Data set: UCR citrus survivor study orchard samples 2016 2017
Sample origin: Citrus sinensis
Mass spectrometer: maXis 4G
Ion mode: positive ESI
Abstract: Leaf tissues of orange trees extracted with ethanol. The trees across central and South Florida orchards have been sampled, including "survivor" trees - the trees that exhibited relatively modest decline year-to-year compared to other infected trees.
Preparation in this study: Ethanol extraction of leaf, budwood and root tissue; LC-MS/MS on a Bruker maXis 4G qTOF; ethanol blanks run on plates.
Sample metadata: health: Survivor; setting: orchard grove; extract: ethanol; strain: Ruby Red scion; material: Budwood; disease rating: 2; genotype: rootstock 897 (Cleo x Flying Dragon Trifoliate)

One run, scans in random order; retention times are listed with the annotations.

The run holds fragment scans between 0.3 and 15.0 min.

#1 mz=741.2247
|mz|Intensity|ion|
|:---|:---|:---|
|271.060|100|C15H11O5+|
|272.061|19||
|273.069|6||
|433.115|29|C21H21O10+|
|434.120|4||
|741.227|33||
#2 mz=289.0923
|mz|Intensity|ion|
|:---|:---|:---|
|85.031|8||
|99.047|7||
|127.039|100|C6H7O3+|
|128.045|15||
|144.102|45||
|145.053|7||
|169.051|5||
|197.108|5||
|215.993|5||
|225.984|4||
|287.198|19||
#3 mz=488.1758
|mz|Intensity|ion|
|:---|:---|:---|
|85.029|8|C4H5O2+|
|105.032|6||
|129.057|10||
|163.039|100|C9H7O3+|
|164.038|8||
|177.055|5|C10H9O3+|
|193.049|46|C10H9O4+|
|194.056|8||
|291.086|6|C15H15O6+|
|325.096|7||
|471.144|5||
#4 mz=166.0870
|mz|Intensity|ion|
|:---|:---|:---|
|120.081|79|C8H10N+ (loss of CH2O2)|
|121.084|10||
|131.050|6|C9H7O+ (loss of H2O + NH3)|
|149.059|7|C9H9O2+ (loss of NH3)|
|166.087|100|C9H12NO2+ (precursor)|
#5 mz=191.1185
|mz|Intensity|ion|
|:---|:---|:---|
|148.076|14|C9H10NO+ (loss of C2H5N)|
|160.076|100|C10H10NO+ (loss of CH5N)|
|161.080|7||
|191.119|45|C11H15N2O+ (precursor)|
#6 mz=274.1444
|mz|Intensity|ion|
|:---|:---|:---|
|144.082|6|C10H10N+|
|172.076|15|C11H10NO+|
|173.081|2||
|176.072|2||
|202.086|37|C12H12NO2+ (loss of C4H8O)|
|203.092|3||
|216.105|2||
|224.106|3|C15H14NO+ (loss of CH6O2)|
|226.088|7||
|256.134|20|C16H18NO2+ (loss of H2O)|
|257.138|3||
|274.144|100|C16H20NO3+ (precursor)|
#7 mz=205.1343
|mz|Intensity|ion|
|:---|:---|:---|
|132.080|5|C9H10N+ (loss of C3H7NO)|
|160.077|69|C10H10NO+ (loss of C2H7N)|
|161.079|7||
|182.034|8||
|187.998|3||
|191.040|15||
|199.074|3||
|203.047|5||
|205.134|100|C12H17N2O+ (precursor)|
#8 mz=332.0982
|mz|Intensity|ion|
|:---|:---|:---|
|101.024|5|C4H5O3+|
|105.034|100|C7H5O+|
|106.038|6||
|123.047|13||
|129.018|6|C5H5O4+|
|149.061|31|C9H9O2+|
|165.037|10||
|171.066|4|C8H11O4+|
|193.034|8|C6H9O7+|
|297.061|34|C13H13O8+ (loss of H2O + NH3)|
|298.041|4||
#9 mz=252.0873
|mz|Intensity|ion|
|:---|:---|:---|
|120.081|30|C8H10N+|
|146.061|9|C9H8NO+|
|188.072|9|C11H10NO2+ (loss of CH2O2 + H2O)|
|206.082|100|C11H12NO3+ (loss of CH2O2)|
|207.083|10||
|234.077|8|C12H12NO4+ (loss of H2O)|
|252.087|14|C12H14NO5+ (precursor)|
#10 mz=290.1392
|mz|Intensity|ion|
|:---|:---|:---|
|127.037|3||
|144.078|5||
|158.997|5||
|161.014|3||
|172.077|10|C11H10NO+|
|175.038|3|C10H7O3+|
|190.079|3||
|198.089|3||
|200.071|9|C12H10NO2+ (loss of C4H10O2)|
|202.087|45|C12H12NO2+ (loss of C4H8O2)|
|203.094|2||
|214.088|4||
|216.102|8|C13H14NO2+ (loss of C3H6O2)|
|229.084|6||
|230.118|57|C14H16NO2+ (loss of C2H4O2)|
|231.124|6||
|232.099|3||
|232.120|3||
|244.130|3||
|248.991|2||
|254.114|3||
|260.128|5|C15H18NO3+ (loss of CH2O)|
|267.004|5||
|272.126|13||
|273.137|5||
|285.017|6||
|290.140|100|C16H20NO4+ (precursor)|
#11 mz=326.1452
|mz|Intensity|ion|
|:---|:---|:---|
|81.033|4|C5H5O+|
|85.028|52|C4H5O2+|
|86.032|6||
|87.008|16|C3H3O3+|
|97.029|12|C5H5O2+|
|105.018|100|C3H5O4+|
|109.028|16|C6H5O2+|
|117.090|6||
|123.032|6||
|127.040|69|C6H7O3+|
|129.022|4||
|145.049|69|C6H9O4+|
|146.052|8||
|159.030|9||
|162.055|36|C9H8NO2+|
|163.062|6||
|177.040|9|C6H9O6+|
|192.045|7||
|196.014|4||
|205.067|5||
|213.038|9||
|231.050|57|C9H11O7+ (loss of C3H13NO2)|
|232.053|12||
|249.060|55|C9H13O8+ (loss of C3H11NO)|
|250.063|9||
|291.104|15||
|298.063|6||
|326.147|24|C12H24NO9+ (precursor)|
#12 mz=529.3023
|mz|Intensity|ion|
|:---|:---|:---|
|145.029|9|C9H5O2+|
|177.056|68|C10H9O3+|
|178.058|5||
|248.129|5|C14H18NO3+|
|265.155|100|C14H21N2O3+|
|266.158|15||
#13 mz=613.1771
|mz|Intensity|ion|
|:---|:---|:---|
|121.028|69|C7H5O2+|
|163.039|22|C9H7O3+|
|205.050|13|C11H9O4+|
|207.028|15|C10H7O5+|
|231.028|16||
|259.061|13|C14H11O5+|
|261.040|15|C13H9O6+|
|273.041|15|C14H9O6+|
|291.049|12||
|303.052|13||
|321.063|19||
|325.071|14|C18H13O6+|
|337.073|12||
|339.073|28||
|363.072|15|C17H15O9+|
|379.090|13||
|393.082|16|C18H17O10+|
|441.100|29||
|457.116|25||
|475.124|80|C23H23O11+|
|476.131|14|C23H24O11+•|
|493.129|20||
|499.123|11|C25H23O11+|
|541.130|16||
|559.145|37|C27H27O13+ (loss of 3 H2O)|
|577.156|100|C27H29O14+ (loss of 2 H2O)|
|578.163|21|C27H30O14+•|
|595.166|29|C27H31O15+ (loss of H2O)|
#14 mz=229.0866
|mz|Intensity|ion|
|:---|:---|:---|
|81.034|3|C5H5O+|
|97.027|4||
|115.040|5|C5H7O3+|
|117.949|3||
|131.052|4||
|147.044|3|C9H7O2+ (loss of C5H6O)|
|155.092|3||
|156.075|3||
|158.075|3||
|159.050|4||
|160.045|3||
|163.041|3||
|170.999|3||
|173.059|12||
|175.039|39|C10H7O3+ (loss of C4H6)|
|175.117|3||
|177.005|3||
|178.987|4||
|184.976|3||
|186.951|5||
|187.034|11||
|187.064|4||
|191.021|4||
|196.050|4||
|204.974|4||
|219.027|3||
|221.041|3||
|229.088|100|C14H13O3+ (precursor)|
#15 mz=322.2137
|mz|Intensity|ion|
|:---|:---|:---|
|85.067|3||
|129.138|2|C7H17N2+|
|140.018|3||
|145.029|20|C9H5O2+|
|146.165|6|C7H20N3+|
|177.056|49|C10H9O3+|
|178.052|2||
|188.067|2||
|201.001|2||
|234.114|12|C13H16NO3+ (loss of C4H12N2)|
|235.119|3||
|253.064|2||
|275.979|2||
|292.167|2|C15H22N3O3+ (loss of C2H6)|
|305.186|5|C17H25N2O3+ (loss of NH3)|
|322.214|100|C17H28N3O3+ (precursor)|
#16 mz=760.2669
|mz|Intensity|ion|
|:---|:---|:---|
|129.056|10||
|147.067|6||
|163.052|4||
|195.031|4||
|263.054|4||
|273.077|100|C15H13O5+|
|274.081|23||
|315.093|9|C10H19O11+|
|331.107|9||
|339.090|7||
|383.121|7||
|401.120|8||
|419.130|8||
|435.126|22||
|436.135|5||
|437.129|5||
|494.729|4||
|563.176|10|C27H31O13+|
|581.185|36|C27H33O14+|
|582.208|12|C31H34O11+•|
|599.058|4||
|611.109|5||
|743.223|5||
#17 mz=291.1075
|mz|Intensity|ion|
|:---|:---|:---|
|81.035|10||
|85.028|6|C4H5O2+|
|87.008|5|C3H3O3+|
|105.018|6|C3H5O4+|
|109.028|21|C6H5O2+|
|110.031|5||
|127.039|100|C6H7O3+|
|128.044|6||
|145.049|4|C6H9O4+|
|231.050|34|C9H11O7+ (loss of C3H8O)|
|232.052|6||
|285.021|4||
#18 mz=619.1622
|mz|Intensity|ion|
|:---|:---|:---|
|129.059|4||
|137.066|5||
|195.025|4||
|203.047|5|C13H8NaO+|
|204.974|8||
|220.997|5||
|243.062|5|C12H12NaO4+|
|267.124|5|C14H19O5+|
|269.938|4||
|271.063|6||
|289.068|5|C13H14NaO6+|
|289.893|4||
|289.955|4||
|290.070|6||
|291.078|5||
|311.049|8||
|323.001|5|C11H8NaO10+|
|327.013|6||
|331.107|11||
|332.109|12||
|437.141|5|C19H26NaO10+|
|457.105|6||
|483.113|4||
|506.147|5||
|557.453|5||
|558.023|4||
|616.262|4||
|619.164|100|C27H32NaO15+ (precursor)|
#19 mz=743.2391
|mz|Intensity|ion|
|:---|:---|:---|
|85.028|5|C4H5O2+|
|129.053|5||
|147.066|9||
|153.018|10|C7H5O4+|
|195.029|6|C9H7O5+|
|273.076|100|C15H13O5+|
|274.080|16||
|315.086|6|C17H15O6+|
|401.125|6|C21H21O8+|
|419.136|5|C21H23O9+|
|435.127|11||
|581.186|11|C27H33O14+|
#20 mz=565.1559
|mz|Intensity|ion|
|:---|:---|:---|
|147.044|4||
|163.040|6||
|175.038|8||
|177.056|18||
|207.066|58||
|208.068|6||
|283.061|25|C16H11O5+|
|284.069|15|C16H12O5+•|
|309.069|3||
|311.056|3||
|313.071|60|C17H13O6+|
|314.071|7||
|323.093|6|C19H15O5+|
|337.072|19|C19H13O6+|
|343.081|5||
|349.070|5||
|351.104|4||
|367.085|4||
|369.119|11||
|379.083|7||
|380.072|3||
|397.091|18|C21H17O8+|
|415.100|20||
|416.105|6||
|433.113|56|C21H21O10+|
|434.119|13||
|435.114|5||
|565.155|100|C26H29O14+ (precursor)|

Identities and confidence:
1 (741.2247): The ion is C33H41O19+. It comes off at 2.07 min.
Possible structures (probability): Pelargonidin 3-robinobioside-5-glucoside, CC1OC(OCC2OC(Oc3cc4c(OC5OC(CO)C(O)C(O)C5O)cc(O)cc4[o+]c3-c3ccc(O)cc3)C(O)C(O)C2O)C(O)C(O)C1O as [M]+ 0.15 | CC1OC(OC2C(Oc3cc(O)c4c(=O)cc(-c5ccc(OC6OC(CO)C(O)C(O)C6O)cc5)oc4c3)OC(CO)C(O)C2O)C(O)C(O)C1O as [M+H]+ 0.06 | CC1OC(OCC2OC(Oc3cc4c(O)cc(OC5OC(CO)C(O)C(O)C5O)cc4[o+]c3-c3ccc(O)cc3)C(O)C(O)C2O)C(O)C(O)C1O as [M]+ 0.03 | other 0.76
2 (289.0923): The ion is C12H17O8+. It comes off at 0.35 min.
3 (488.1758): Ion C21H30NO12+, likely [M+NH4]+ of C21H26O12; structure open. It comes off at 1.62 min.
Possible structures for C21H26O12 [M+NH4]+ (probability): CC1OC(OCC2OC(Oc3ccc4ccc(=O)oc4c3)C(O)C(O)C2O)C(O)C(O)C1O 0.16 | CC1OC(OC2C(Oc3ccc4ccc(=O)oc4c3)OC(CO)C(O)C2O)C(O)C(O)C1O 0.04 | other 0.80
4 (166.0870): C9H11NO2, seen as [M+H]+. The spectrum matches Phenylalanine, NC(Cc1ccccc1)C(=O)O (MSI level 2). (Organic acids and derivatives > Carboxylic acids and derivatives). It comes off at 0.73 min.
5 (191.1185): The ion is C11H15N2O+. Likely class: Indoles and derivatives. Estimated probability 1.00. It comes off at 0.76 min.
6 (274.1444): Ion C16H20NO3+, likely [M+H]+ of C16H19NO3; structure open. Likely class: Quinolines and derivatives. Estimated probability 0.93. It comes off at 1.85 min.
Possible structures (probability): COc1c(CC2OC2(C)C)c(=O)n(C)c2ccccc12 as [M+H]+ 0.14 | Edulinine, COc1c(CC(O)C(C)(C)O)c(=O)n(C)c2ccccc12 as [M+H-H2O]+ 0.11 | Orijanone, COc1c(CC(=O)C(C)C)c(=O)n(C)c2ccccc12 as [M+H]+ 0.11 | COc1c2c(nc3c(C)cccc13)OC(C(C)(C)O)C2 as [M+H]+ (in silico) 0.06 | other 0.58
7 (205.1343): Ion C12H17N2O+, likely [M+H]+ of C12H16N2O; structure open. Likely class: Indoles and derivatives. Estimated probability 0.91. It comes off at 0.43 min.
8 (332.0982): Ion C13H18NO9+, likely [M+NH4]+ of C13H14O9; structure open. It comes off at 1.16 min.
Possible structures for C13H14O9 [M+NH4]+ (probability): 2-benzoyloxy-3,4,5-trihydroxyhexanedioic acid, O=C(OC(C(=O)O)C(O)C(O)C(O)C(=O)O)c1ccccc1 0.50 | O=C(OC(C(O)C(=O)O)C(O)C(O)C(=O)O)c1ccccc1 (in silico) 0.04 | other 0.46
9 (252.0873): The ion is C12H14NO5+. Estimated probability 1.00. It comes off at 1.99 min.
10 (290.1392): Ion C16H20NO4+, likely [M+H]+ of C16H19NO4; structure open. Likely class: Quinolines and derivatives. Estimated probability 0.94. It comes off at 1.58 min.
11 (326.1452): The ion is C12H24NO9+. Likely class: Organooxygen compounds. Estimated probability 0.99. It comes off at 1.36 min.
12 (529.3023): The ion is C28H41N4O6+. Likely class: Cinnamic acids and derivatives. Estimated probability 0.99. It comes off at 1.49 min.
13 (613.1771): Ion C27H33O16+, likely [M+H]+ of C27H32O16; structure open. Estimated probability 0.97. It comes off at 1.54 min.
Possible structures for C27H32O16 [M+H]+ (probability): O=C(CC(=O)c1c(O)c(C2OC(CO)C(O)C(O)C2O)c(O)c(C2OC(CO)C(O)C(O)C2O)c1O)c1ccc(O)cc1 0.15 | O=C1CC(O)(c2ccc(O)cc2)Oc2c1c(O)c(C1OC(CO)C(O)C(O)C1O)c(O)c2C1OC(CO)C(O)C(O)C1O 0.10 | other 0.75
14 (229.0866): The ion is C14H13O3+. Estimated probability 0.96. It comes off at 2.02 min.
Possible structures for C14H14O4 [M+H-H2O]+ (probability): Marmesin, CC(C)(O)C1Cc2cc3ccc(=O)oc3cc2O1 0.07 | Aegelinol, CC1(C)Oc2cc3oc(=O)ccc3cc2CC1O 0.06 | other 0.87
15 (322.2137): Ion C17H28N3O3+, likely [M+H]+ of C17H27N3O3; structure open. It comes off at 1.25 min.
Possible structures for C17H27N3O3 [M+H]+ (probability): COc1cc(C=CC(=O)NCCCCNCCCN)ccc1O 0.36 | COc1cc(C=CC(=O)NCCCNCCCCN)ccc1O (in silico) 0.13 | other 0.51
16 (760.2669): Ion C33H46NO19+, likely [M+NH4]+ of C33H42O19; structure open. Likely class: Flavonoids. Estimated probability 0.94. It comes off at 1.95 min.
Possible structures for C33H42O19 [M+NH4]+ (probability): CC1OC(OCC2OC(Oc3cc(O)c4c(c3)OC(c3ccc(OC5OC(CO)C(O)C(O)C5O)cc3)CC4=O)C(O)C(O)C2O)C(O)C(O)C1O 0.16 | CC1OC(OC2C(Oc3cc(O)c4c(c3)OC(c3ccc(O)cc3)CC4=O)OC(CO)C(O)C2O)C(O)C(O)C1OC1OC(CO)C(O)C(O)C1O 0.11 | CC1OC(OC2C(Oc3cc(O)c4c(c3)OC(c3ccc(OC5OC(CO)C(O)C(O)C5O)cc3)CC4=O)OC(CO)C(O)C2O)C(O)C(O)C1O 0.09 | other 0.64
17 (291.1075): The ion is C12H19O8+. Estimated probability 1.00. It comes off at 1.34 min.
Possible structures for C12H20O9 [M+H-H2O]+ (probability): CC(C)OC1OC(COC(=O)CC(=O)O)C(O)C(O)C1O (in silico) 0.18 | other 0.82
18 (619.1622): The ion is C27H32NaO15+. Another ion of the same compound would help confirm this. Estimated probability 0.96. It comes off at 1.74 min.
19 (743.2391): Ion C33H43O19+, likely [M+H]+ of C33H42O19; structure open. Likely class: Flavonoids. Estimated probability 0.98. It comes off at 1.93 min.
20 (565.1559): [M+H]+ of C26H28O14. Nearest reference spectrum Isovitexin 2''-O-arabinoside, O=c1cc(-c2ccc(O)cc2)oc2cc(O)c(C3OC(CO)C(O)C(O)C3OC3OCC(O)C(O)C3O)c(O)c12; the fit is partial, so an isomer is as likely. Alternative with the same formula: O=c1c(-c2ccc(O)cc2)coc2c(C3OC(CO)C(O)C(OC4OCC(O)C(O)C4O)C3O)c(O)cc(O)c12. (Phenylpropanoids and polyketides > Flavonoids). It comes off at 2.29 min.
